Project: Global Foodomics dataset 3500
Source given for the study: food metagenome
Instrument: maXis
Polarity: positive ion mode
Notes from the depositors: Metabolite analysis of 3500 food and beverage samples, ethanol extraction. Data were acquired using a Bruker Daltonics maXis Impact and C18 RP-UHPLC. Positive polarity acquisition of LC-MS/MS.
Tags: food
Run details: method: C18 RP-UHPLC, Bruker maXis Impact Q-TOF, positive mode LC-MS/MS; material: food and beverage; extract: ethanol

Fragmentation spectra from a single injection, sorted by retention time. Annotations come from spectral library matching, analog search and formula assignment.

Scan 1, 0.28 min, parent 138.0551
78.0352  44
79.0409  32 "C5H5N+•"
92.0485  159 "C6H6N+ (loss of CH2O2)"
93.0576  93 "C6H7N+•"
94.0655  310 "C6H8N+ (loss of CO2)"
95.0678  45
96.0468  43
110.0611  161
136.0398  24
138.0546  1000 "C7H8NO2+ (precursor)"
ID: [M+H]+ of Trigonelline (C7H7NO2); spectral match. C[n+]1cccc(C(=O)[O-])c1

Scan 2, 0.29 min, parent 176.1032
70.0659  1000 "C4H8N+"
71.0696  53
86.0597  42 "C4H8NO+ (loss of C2H6N2O2)"
96.0447  24 "C5H6NO+ (loss of CH8N2O2)"
98.0606  30
113.0709  695 "C5H9N2O+ (loss of CH5NO2)"
114.0547  75 "C5H8NO2+ (loss of CH6N2O)"
114.0723  34
116.0715  93 "C5H10NO2+ (piece *CCCC(N)C(=O)O)"
130.0976  47 "C5H12N3O+ (loss of CH2O2)"
159.0765  147 "C6H11N2O3+ (loss of NH3)"
ID: Level 2: Citrulline | C6H13N3O3 | [M+H]+ | NC(=O)NCCCC(N)C(=O)O

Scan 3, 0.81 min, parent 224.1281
79.0548  46 "C6H7+"
91.0544  56 "C7H7+"
103.0537  150 "C8H7+"
105.0698  179 "C8H9+"
106.0721  37
107.0501  77 "C7H7O+"
117.0703  38
118.0641  167
119.0726  63
120.0802  109 "C8H10N+"
128.0619  90
130.0645  123 "C9H8N+ (loss of C3H10O3)"
131.0851  35
132.0800  49 "C9H10N+ (loss of C3H8O3)"
144.0781  45
160.1122  1000 "C11H14N+ (loss of CH2O2 + H2O)"
161.1131  137
178.1225  255 "C11H16NO+ (loss of CH2O2)"
ID: The ion is C12H18NO3+.

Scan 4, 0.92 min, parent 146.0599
89.0387  54 "C7H5+ (loss of C2H3NO)"
90.0472  80
91.0546  981 "C7H7+ (loss of C2HNO)"
92.0575  102
103.0553  21
115.0537  246
116.0569  87
117.0574  1000 "C8H7N+•"
118.0650  915 "C8H8N+ (loss of CO)"
119.0677  73
127.0500  27
128.0568  41
129.0568  34
142.0637  52
143.0718  513
144.0809  545
146.0633  39
ID: The ion is C9H8NO+. Likely class: Indoles and derivatives. Possibly formed in the source.

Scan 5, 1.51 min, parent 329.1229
85.0289  194 "C4H5O2+"
97.0266  77
107.0490  1000 "C7H7O+"
108.0519  68
109.0295  62
121.0644  99 "C8H9O+"
127.0380  96 "C6H7O3+"
131.0507  52
144.0574  43
145.0516  200
149.0591  351 "C9H9O2+"
173.0602  545 "C11H9O2+"
174.0617  55
185.0607  59 "C12H9O2+"
187.0752  142 "C12H11O2+"
203.0677  160
215.0697  170 "C13H11O3+"
233.0802  87 "C13H13O4+ (loss of C2H8O4)"
ID: Likely formula C15H20O8 ([M+H]+, ion C15H21O8+).

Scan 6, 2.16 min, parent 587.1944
107.0481  183
157.0454  41
203.0528  216 "C6H12NaO6+"
293.1004  41 "C13H18NaO6+"
319.1006  1000 "C11H20NaO9+"
320.1053  149
407.0148  32
481.1489  56
558.0245  32
587.1948  370 "C24H36NaO15+ (precursor)"
ID: Likely formula C24H36O15 ([M+Na]+, ion C24H36NaO15+). Likely class: Fatty Acyls.
Ranked candidates for C24H36O15 [M+Na]+: CC(C)(OC1OC(CO)C(O)C(O)C1O)C(O)C(=O)OCc1ccc(OC2OC(CO)C(O)C(O)C2O)cc1: 45% | CC(C)(O)C(OC1OC(CO)C(O)C(O)C1O)C(=O)OCc1ccc(OC2OC(CO)C(O)C(O)C2O)cc1 (in silico): 3% | not listed: 52%

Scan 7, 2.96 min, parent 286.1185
83.0611  21
103.0546  293 "C8H7+"
110.0707  203 "C5H8N3+"
131.0489  1000 "C9H7O+"
132.0531  56
156.0763  100 "C6H10N3O2+"
ID: Formula only (level 4): C15H15N3O3, [M+H]+.

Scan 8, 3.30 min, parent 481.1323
131.0462  35 "C7H8NaO+"
133.0649  32 "C9H9O+"
149.0774  35
161.0604  77 "C10H9O2+"
167.0333  32 "C8H7O4+"
215.0657  34
217.0469  75 "C10H10NaO4+"
227.0520  63 "C8H12NaO6+"
232.0703  586 "C11H13NaO4+•"
233.0774  335 "C11H14NaO4+"
251.0892  39 "C11H16NaO5+"
271.0425  192 "C9H12NaO8+"
395.1317  190 "C17H24NaO9+ (loss of C3H2O3)"
396.1293  41
419.1360  34
437.1404  732 "C19H26NaO10+ (loss of CO2)"
438.1444  223
481.1320  1000 "C20H26NaO12+ (precursor)"
ID: Likely formula C20H26O12 ([M+Na]+, ion C20H26NaO12+). Likely class: Organooxygen compounds.
Ranked candidates for C20H26O12 [M+Na]+: COc1cc(C=CCO)cc(OC)c1OC1OC(COC(=O)CC(=O)O)C(O)C(O)C1O (in silico): 20% | not listed: 80%

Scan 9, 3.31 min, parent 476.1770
105.0722  74
133.0656  122 "C9H9O+"
145.0493  57 "C6H9O4+"
159.0311  98
161.0601  1000 "C10H9O2+"
162.0633  134
177.0552  56 "C10H9O3+"
193.0865  234 "C11H13O3+"
194.0899  54
198.0561  113
232.0734  247 "C13H12O4+•"
233.0777  88
271.0479  58
325.1378  55
395.1377  59
427.1612  65
437.1430  201
445.1720  106
ID: Likely formula C20H26O12 ([M+NH4]+, ion C20H30NO12+). Likely class: Organooxygen compounds. Another ion of the same compound would help confirm this.

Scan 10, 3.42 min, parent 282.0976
103.0549  226 "C8H7+"
107.0495  52 "C7H7O+"
120.0812  1000 "C8H10N+"
121.0679  67
121.0829  107
131.0470  64
144.0859  54
145.0663  47
154.0671  57
157.0616  111
172.0780  156
182.0600  117 "C12H8NO+"
190.0870  60 "C11H12NO2+ (loss of C2H4O4)"
200.0715  310 "C12H10NO2+ (loss of CH6O4)"
201.0735  57
218.0835  83
ID: Likely formula C13H15NO6 ([M+H]+, ion C13H16NO6+). Likely class: Carboxylic acids and derivatives.
Ranked candidates for C13H15NO6 [M+H]+: O=C(O)CC(O)C(=O)NC(Cc1ccccc1)C(=O)O (in silico): 15% | O=C(CC(O)C(=O)O)NC(Cc1ccccc1)C(=O)O (in silico): 7% | not listed: 78%

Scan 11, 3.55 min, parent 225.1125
79.0553  99
91.0534  143 "C7H7+"
105.0704  333 "C8H9+"
107.0490  196 "C7H7O+"
109.1009  337 "C8H13+"
117.0690  108 "C9H9+"
119.0864  329 "C9H11+"
128.0609  208
129.0685  130
131.0485  100 "C9H7O+ (loss of C3H10O3)"
133.1008  253 "C10H13+ (loss of C2H4O4)"
137.0952  384 "C9H13O+ (loss of C3H4O3)"
143.0846  232
145.0665  178
146.0721  241 "C10H10O+•"
147.0792  260
161.0961  1000 "C11H13O+ (loss of CH2O2 + H2O)"
162.0978  111
ID: Likely formula C12H16O4 ([M+H]+, ion C12H17O4+).

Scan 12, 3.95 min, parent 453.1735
147.0415  21
185.0420  89 "C6H10NaO5+"
291.1209  1000 "C14H20NaO5+"
292.1224  114
293.1257  22
453.1725  155 "C20H30NaO10+ (precursor)"
ID: Likely formula C20H30O10 ([M+Na]+, ion C20H30NaO10+).

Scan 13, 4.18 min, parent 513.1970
121.0649  81 "C8H9O+"
135.0801  90 "C9H11O+"
149.0950  111
159.0253  66
159.1166  102 "C12H15+"
163.0758  183 "C10H11O2+"
173.1322  145 "C13H17+"
187.1121  481 "C13H15O+"
188.1118  64
191.0674  97
201.1278  518 "C14H17O+"
202.1310  111
205.1209  215
219.1381  194 "C14H19O2+"
229.1209  688
230.1244  93
247.1325  1000 "C15H19O3+"
248.1380  114
ID: The ion is C24H33O12+.

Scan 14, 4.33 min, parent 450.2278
83.0845  32
84.0443  48 "C4H6NO+"
116.0167  220 "C4H6NOS+"
129.0652  36
130.0498  37
133.0873  55
142.0299  41
144.0120  257 "C5H6NO2S+"
162.0219  1000 "C5H8NO3S+"
163.0259  58
164.0197  53 "C4H6NO6+"
201.1308  289 "C11H21OS+"
202.1358  36
233.0623  36
304.1563  103 "C14H26NO4S+"
305.1646  35
321.1852  59 "C14H29N2O4S+"
375.1950  103 "C17H31N2O5S+ (loss of C2H5NO2)"
ID: Likely formula C19H35N3O7S ([M+H]+, ion C19H36N3O7S+). Likely class: Carboxylic acids and derivatives.
Ranked candidates for C19H35N3O7S [M+H]+: CCCCCCC(CCO)SCC(NC(=O)CCC(N)C(=O)O)C(=O)NCC(=O)O (in silico): 9% | NC(CCC(=O)NC(CSCCCCCCCCCO)C(=O)NCC(=O)O)C(=O)O (in silico): 8% | not listed: 83%

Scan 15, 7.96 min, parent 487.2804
107.0850  30
109.1010  52 "C8H13+"
111.1185  37
121.1024  84
135.1183  76
148.9675  46
148.9968  1000 "C2H7NaO4P+"
149.1328  60 "C11H17+"
167.0085  75 "C2H9NaO5P+"
223.0343  72 "C5H13NaO6P+"
247.2390  41
313.2744  30
339.2288  29
339.2902  817 "C21H39O3+"
340.2933  248
341.2961  34
379.2787  41
487.2794  356 "C23H45NaO7P+ (precursor)"
ID: Likely formula C23H45O7P ([M+Na]+, ion C23H45NaO7P+). Likely class: Glycerophospholipids.
Ranked candidates for C23H45O7P [M+Na]+: CCCCCCCCC=CCCCCCCCC(=O)OCC(O)COP(=O)(O)OCC: 45% | CCCCCCCCC=CCCCCCCCC(=O)OCC(O)COP(=O)(OC)OC: 25% | not listed: 30%

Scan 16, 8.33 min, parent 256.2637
69.0699  18 "C5H9+"
88.0758  79 "C4H10NO+"
102.0915  110 "C5H12NO+"
116.1073  47 "C6H14NO+"
130.1219  14 "C7H16NO+"
172.1698  18 "C10H22NO+ (loss of C6H12)"
186.1855  14 "C11H24NO+ (loss of C5H10)"
256.2637  1000 "C16H34NO+ (precursor)"
ID: Tentative: Palmitamide (C16H33NO, [M+H]+), CCCCCCCCCCCCCCCC(N)=O, or a close isomer. The spectrum does not place double bonds or branches.

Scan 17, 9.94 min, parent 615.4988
95.0857  98 "C7H11+"
109.1012  109 "C8H13+"
121.1006  105 "C9H13+"
123.1167  70 "C9H15+"
135.1172  100 "C10H15+"
147.1172  80 "C11H15+"
149.1330  88 "C11H17+"
261.2212  199 "C18H29O+"
263.2357  70 "C18H31O+"
335.2586  334 "C21H35O3+"
336.2612  87
337.2746  362 "C21H37O3+"
338.2769  70
523.4547  79
541.4631  81 "C36H61O3+ (loss of C3H6O2)"
597.4885  222 "C39H65O4+ (loss of H2O)"
598.4944  97
615.4988  1000 "C39H67O5+ (precursor)"
ID: The ion is C39H67O5+. Likely class: Glycerolipids.

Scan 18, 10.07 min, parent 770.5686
184.0735  1000 "C5H15NO4P+"
185.0786  47
195.0035  89
277.2150  40
597.4816  43
601.5204  92 "C39H69O4+"
627.5341  83 "C41H71O4+"
628.5400  56 "C37H75NO4P+"
629.4817  37
629.5493  193 "C41H73O4+"
630.5560  112 "C37H77NO4P+"
643.4559  61
645.4786  68
647.4886  39
648.5948  40
649.4494  61
767.4485  42
770.5704  133 "C43H81NO8P+ (precursor)"
ID: The ion is C43H81NO8P+. Likely class: Glycerophospholipids.

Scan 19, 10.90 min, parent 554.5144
95.0868  45
107.0856  51 "C8H11+"
121.0987  80
135.1174  124 "C10H15+"
247.2430  59 "C18H31+"
254.2458  60
264.2702  282
265.2714  104
272.2570  139
282.2793  708 "C18H36NO+"
283.2839  120
518.4918  94 "C34H64NO2+ (loss of 2 H2O)"
519.4984  88
536.5044  1000 "C34H66NO3+ (loss of H2O)"
537.5050  337
538.5103  100
551.6278  87
554.5186  38 "C34H68NO4+ (precursor)"
ID: Likely formula C34H67NO4 ([M+H]+, ion C34H68NO4+). Likely class: Sphingolipids.
